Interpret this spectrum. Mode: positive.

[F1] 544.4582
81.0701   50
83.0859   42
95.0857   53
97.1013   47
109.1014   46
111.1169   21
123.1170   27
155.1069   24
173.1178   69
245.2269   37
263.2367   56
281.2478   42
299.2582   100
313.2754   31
Likely formula C31H58O6 ([M+NH4]+, ion C31H62NO6+). Eluted at 367 s.
Fragment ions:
313.2754 C19H37O3+
299.2582 C18H35O3+
281.2478 C18H33O2+
263.2367 C18H31O+
245.2269 C18H29+
173.1178 C9H17O3+
155.1069 C9H15O2+
123.1170 C9H15+
111.1169 C8H15+
109.1014 C8H13+
97.1013 C7H13+
95.0857 C7H11+
83.0859 C6H11+
81.0701 C6H9+

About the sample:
Mass spectrometer: Q Exactive
Run type: blank
Method: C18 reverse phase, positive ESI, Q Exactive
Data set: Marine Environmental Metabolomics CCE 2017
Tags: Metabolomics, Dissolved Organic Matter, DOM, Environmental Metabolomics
